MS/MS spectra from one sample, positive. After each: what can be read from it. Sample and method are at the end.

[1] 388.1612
353.1242 ... 1.000 [C17H21O8+ (H2O + NH3 lost)]
335.1134 ... 0.861 [C17H19O7+ (2 H2O + NH3 lost)]
307.1185 ... 0.661 [C16H19O6+ (CH7NO3 lost)]
172.0973 ... 0.609 [C8H14NO3+]
156.1023 ... 0.589 [C8H14NO2+]
289.1080 ... 0.561 [C16H17O5+ (CH9NO4 lost)]
353.0862 ... 0.490
317.1026 ... 0.464 [C17H17O6+ (H9NO3 lost)]
261.1120 ... 0.417
243.1026 ... 0.381 [C15H15O3+]
335.0762 ... 0.346
307.0816 ... 0.340 [C15H15O7+ (C2H11NO2 lost)]
99.0447 ... 0.323 [C5H7O2+]
371.1350 ... 0.313 [C17H23O9+ (NH3 lost)]
271.0975 ... 0.302 [C16H15O4+]
325.1294 ... 0.274 [C16H21O7+ (CH5NO2 lost)]
217.0864 ... 0.258
289.1441 ... 0.245
247.0970 ... 0.233 [C14H15O4+]
289.0713 ... 0.228 [C15H13O6+ (C2H13NO3 lost)]
201.0916 ... 0.223 [C13H13O2+]
215.1079 ... 0.213 [C14H15O2+]
ID: Composition C17H26NO9+; not identified further. Retention 2.9 min.

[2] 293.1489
219.1132 ... 1.000 [C12H15N2O2+ (C3H6O2 lost)]
293.1500 ... 0.928 [C15H21N2O4+ (precursor)]
275.1393 ... 0.627 [C15H19N2O3+ (H2O lost)]
113.0714 ... 0.611 [C5H9N2O+]
142.0739 ... 0.494
141.1024 ... 0.350 [C7H13N2O+]
176.0708 ... 0.296 [C10H10NO2+]
249.1238 ... 0.231 [C13H17N2O3+ (C2H4O lost)]
107.0497 ... 0.215 [C7H7O+]
169.0973 ... 0.191 [C8H13N2O2+]
247.1447 ... 0.187 [C14H19N2O2+ (CH2O2 lost)]
150.0915 ... 0.133 [C9H12NO+]
98.0607 ... 0.131 [C5H8NO+]
188.1070 ... 0.125 [C12H14NO+]
141.0660 ... 0.124 [C6H9N2O2+]
127.0506 ... 0.101 [C5H7N2O2+]
216.1025 ... 0.076 [C13H14NO2+ (C2H7NO2 lost)]
152.0706 ... 0.074 [C8H10NO2+]
140.0948 ... 0.057
257.1299 ... 0.057 [C15H17N2O2+ (2 H2O lost)]
159.0808 ... 0.053 [C11H11O+]
124.0762 ... 0.052 [C7H10NO+]
ID: Best ion formula, uncertain: C15H21N2O4+. Retention 2.9 min.

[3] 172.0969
112.0761 ... 1.000 [C6H10NO+ (C2H4O2 lost)]
172.0970 ... 0.205 [C8H14NO3+ (precursor)]
154.0864 ... 0.194 [C8H12NO2+ (H2O lost)]
ID: Likely formula C8H13NO3 ([M+H]+, ion C8H14NO3+). Retention 2.9 min.

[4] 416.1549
381.1183 ... 1.000 [C18H21O9+ (H2O + NH3 lost)]
335.1131 ... 0.806 [C17H19O7+ (CH7NO3 lost)]
363.1077 ... 0.779 [C18H19O8+ (2 H2O + NH3 lost)]
317.1023 ... 0.550 [C17H17O6+ (CH9NO4 lost)]
345.1345 ... 0.413
363.1451 ... 0.401
345.0964 ... 0.374
317.1386 ... 0.361
399.1282 ... 0.353
289.1076 ... 0.318 [C16H17O5+]
271.0966 ... 0.313 [C16H15O4+]
381.1567 ... 0.309
353.1241 ... 0.302 [C17H21O8+ (CH5NO2 lost)]
299.0920 ... 0.290 [C17H15O5+]
273.1123 ... 0.250 [C16H17O4+]
335.1491 ... 0.240
299.1285 ... 0.234
227.1065 ... 0.224
261.1127 ... 0.221 [C15H17O4+]
243.1021 ... 0.219 [C15H15O3+]
275.0919 ... 0.214 [C15H15O5+]
307.1178 ... 0.188 [C16H19O6+]
ID: Likely formula C18H22O10 ([M+NH4]+, ion C18H26NO10+). Retention 2.9 min.

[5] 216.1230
180.1021 ... 1.000 [C10H14NO2+ (2 H2O lost)]
112.0762 ... 0.252 [C6H10NO+]
216.1233 ... 0.247 [C10H18NO4+ (precursor)]
198.1127 ... 0.203 [C10H16NO3+ (H2O lost)]
86.0971 ... 0.089 [C5H12N+]
156.1021 ... 0.056 [C8H14NO2+ (C2H4O2 lost)]
152.1072 ... 0.037
ID: Likely formula C10H17NO4 ([M+H]+, ion C10H18NO4+). Retention 2.9 min.
Structure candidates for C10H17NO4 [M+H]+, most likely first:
O=C(O)CC(O)CC(=O)N1CCCCC1 (in silico) (0.12)
not listed (0.88)

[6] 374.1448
339.1080 ... 1.000 [C16H19O8+ (H2O + NH3 lost)]
321.0975 ... 0.694 [C16H17O7+ (2 H2O + NH3 lost)]
293.1027 ... 0.674 [C15H17O6+ (CH7NO3 lost)]
321.1340 ... 0.523
86.0971 ... 0.516
311.1135 ... 0.511 [C15H19O7+ (CH5NO2 lost)]
339.1445 ... 0.455
275.0922 ... 0.450 [C15H15O5+ (CH9NO4 lost)]
275.1286 ... 0.430
247.0964 ... 0.367
303.1234 ... 0.323
293.1386 ... 0.296
215.1400 ... 0.292
303.0869 ... 0.260 [C16H15O6+ (H9NO3 lost)]
243.1345 ... 0.248
231.1020 ... 0.246 [C14H15O3+]
233.0815 ... 0.233 [C13H13O4+]
173.0966 ... 0.223 [C12H13O+]
356.1593 ... 0.212
265.1075 ... 0.211 [C14H17O5+]
229.1223 ... 0.204
203.1067 ... 0.204 [C13H15O2+]
ID: Composition C16H24NO9+; not identified further. Retention 3.0 min.

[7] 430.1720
395.1357 ... 1.000 [C19H23O9+ (H2O + NH3 lost)]
377.1236 ... 0.977 [C19H21O8+ (2 H2O + NH3 lost)]
349.1288 ... 0.716 [C18H21O7+ (CH7NO3 lost)]
331.1182 ... 0.663 [C18H19O6+ (CH9NO4 lost)]
359.1131 ... 0.615 [C19H19O7+ (H9NO3 lost)]
285.1128 ... 0.413 [C17H17O4+]
395.0949 ... 0.396
313.1071 ... 0.371
303.1239 ... 0.349 [C17H19O5+]
87.0446 ... 0.318 [C4H7O2+]
413.1507 ... 0.309
359.1501 ... 0.306
367.1429 ... 0.297
349.0915 ... 0.275
159.0658 ... 0.269 [C7H11O4+]
313.1446 ... 0.260
377.1619 ... 0.241
331.1541 ... 0.238
173.0963 ... 0.234 [C12H13O+]
287.1281 ... 0.224 [C17H19O4+]
257.1186 ... 0.219 [C16H17O3+]
317.1029 ... 0.212 [C17H17O6+]
ID: Likely formula C19H24O10 ([M+NH4]+, ion C19H28NO10+). Retention 3.0 min.

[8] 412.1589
377.1260 ... 1.000 [C19H21O8+ (H2O + NH3 lost)]
395.1326 ... 0.844
331.1198 ... 0.658 [C18H19O6+ (CH7NO3 lost)]
359.1121 ... 0.642
359.1455 ... 0.479
349.1284 ... 0.462 [C18H21O7+ (CH5NO2 lost)]
394.1535 ... 0.403
313.1086 ... 0.363 [C18H17O5+ (CH9NO4 lost)]
412.1536 ... 0.319
285.1140 ... 0.315 [C17H17O4+]
377.1625 ... 0.311
313.1450 ... 0.291
331.1556 ... 0.282
241.1234 ... 0.260 [C16H17O2+]
303.1245 ... 0.247 [C17H19O5+]
269.1188 ... 0.245 [C17H17O3+]
341.1398 ... 0.242
376.1433 ... 0.242
341.1027 ... 0.217 [C19H17O6+ (H9NO3 lost)]
128.1078 ... 0.214
267.1037 ... 0.210 [C17H15O3+]
225.1286 ... 0.209 [C16H17O+]
ID: Composition C19H26NO9+; not identified further. Retention 3.1 min.

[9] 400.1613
365.1239 ... 1.000 [C18H21O8+ (H2O + NH3 lost)]
347.1129 ... 0.695 [C18H19O7+ (2 H2O + NH3 lost)]
319.1185 ... 0.694 [C17H19O6+ (CH7NO3 lost)]
301.1078 ... 0.592 [C17H17O5+ (CH9NO4 lost)]
383.1348 ... 0.522 [C18H23O9+ (NH3 lost)]
347.1501 ... 0.434
337.1288 ... 0.417 [C17H21O7+ (CH5NO2 lost)]
365.1612 ... 0.333
273.1129 ... 0.329 [C16H17O4+]
301.1442 ... 0.313
329.1019 ... 0.287
329.1392 ... 0.259
227.1065 ... 0.231
291.1228 ... 0.224 [C16H19O5+]
99.0447 ... 0.223 [C5H7O2+]
255.1019 ... 0.215 [C16H15O3+]
229.1227 ... 0.211 [C15H17O2+]
319.1549 ... 0.201
215.1073 ... 0.197 [C14H15O2+]
365.0858 ... 0.183
243.1020 ... 0.182 [C15H15O3+]
259.0970 ... 0.179 [C15H15O4+]
ID: Likely formula C18H22O9 ([M+NH4]+, ion C18H26NO9+). Retention 3.1 min.

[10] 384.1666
349.1295 ... 1.000 [C18H21O7+ (H2O + NH3 lost)]
331.1187 ... 0.764 [C18H19O6+ (2 H2O + NH3 lost)]
367.1422 ... 0.762
303.1240 ... 0.607 [C17H19O5+ (CH7NO3 lost)]
285.1133 ... 0.373 [C17H17O4+ (CH9NO4 lost)]
321.1345 ... 0.352 [C17H21O6+ (CH5NO2 lost)]
331.1553 ... 0.283
313.1075 ... 0.281 [C18H17O5+ (H9NO3 lost)]
366.1611 ... 0.268
257.1172 ... 0.262
384.1622 ... 0.251
366.1133 ... 0.245
320.1162 ... 0.236
229.1231 ... 0.220 [C15H17O2+]
349.1671 ... 0.218
303.0869 ... 0.214 [C16H15O6+ (C2H11NO2 lost)]
348.1475 ... 0.210
275.1287 ... 0.207 [C16H19O4+]
338.1270 ... 0.204
348.1103 ... 0.191
349.0925 ... 0.186
313.1442 ... 0.182
ID: Likely formula C18H22O8 ([M+NH4]+, ion C18H26NO8+). Retention 3.1 min.

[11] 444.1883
101.0602 ... 1.000 [C5H9O2+]
409.1548 ... 0.946
391.1400 ... 0.769 [C20H23O8+ (2 H2O + NH3 lost)]
345.1340 ... 0.710 [C19H21O6+ (CH9NO4 lost)]
170.1181 ... 0.562 [C9H16NO2+]
363.1472 ... 0.532
363.1055 ... 0.485
327.1233 ... 0.439 [C19H19O5+]
99.0447 ... 0.430 [C5H7O2+]
317.1393 ... 0.425 [C18H21O5+]
89.0603 ... 0.408 [C4H9O2+]
373.1266 ... 0.385
299.1281 ... 0.377 [C18H19O4+]
409.1100 ... 0.374
391.1010 ... 0.313
381.1121 ... 0.290
317.1028 ... 0.269 [C17H17O6+]
301.1449 ... 0.256 [C18H21O4+]
273.1135 ... 0.253
349.1285 ... 0.247 [C18H21O7+ (C2H9NO3 lost)]
345.0974 ... 0.246 [C18H17O7+ (C2H13NO3 lost)]
335.1134 ... 0.245 [C17H19O7+]
ID: Composition C20H30NO10+; not identified further. Retention 3.2 min.

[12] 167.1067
109.0653 ... 1.000 [C7H9O+ (C3H6O lost)]
107.0861 ... 0.440 [C8H11+ (C2H4O2 lost)]
84.9604 ... 0.296
167.1068 ... 0.292 [C10H15O2+ (precursor)]
125.0965 ... 0.244 [C8H13O+ (C2H2O lost)]
81.0706 ... 0.236 [C6H9+ (C4H6O2 lost)]
149.0963 ... 0.188 [C10H13O+ (H2O lost)]
131.0859 ... 0.156 [C10H11+ (2 H2O lost)]
79.0549 ... 0.144 [C6H7+ (C4H8O2 lost)]
121.1016 ... 0.142 [C9H13+ (CH2O2 lost)]
91.0549 ... 0.105 [C7H7+ (C3H8O2 lost)]
97.1018 ... 0.092 [C7H13+ (C3H2O2 lost)]
93.0705 ... 0.092 [C7H9+ (C3H6O2 lost)]
85.0655 ... 0.067 [C5H9O+ (C5H6O lost)]
123.0809 ... 0.065 [C8H11O+ (C2H4O lost)]
105.0705 ... 0.052 [C8H9+ (C2H6O2 lost)]
97.0654 ... 0.047 [C6H9O+ (C4H6O lost)]
95.0862 ... 0.039
102.9709 ... 0.039
99.0446 ... 0.032
121.0654 ... 0.029
95.0498 ... 0.023
ID: Composition C10H15O2+; not identified further. Retention 3.2 min.

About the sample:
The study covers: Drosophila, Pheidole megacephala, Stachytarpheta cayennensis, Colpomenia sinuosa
Acquired on: Q Exactive
Preparation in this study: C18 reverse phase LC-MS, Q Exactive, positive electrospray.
Sample metadata: latitude and longitude as deposited: 21.64 N, 158.07 W; material: seawater dissolved organic matter; method: C18 reverse phase, positive mode, Q Exactive; extract: methanol (100%)
Project: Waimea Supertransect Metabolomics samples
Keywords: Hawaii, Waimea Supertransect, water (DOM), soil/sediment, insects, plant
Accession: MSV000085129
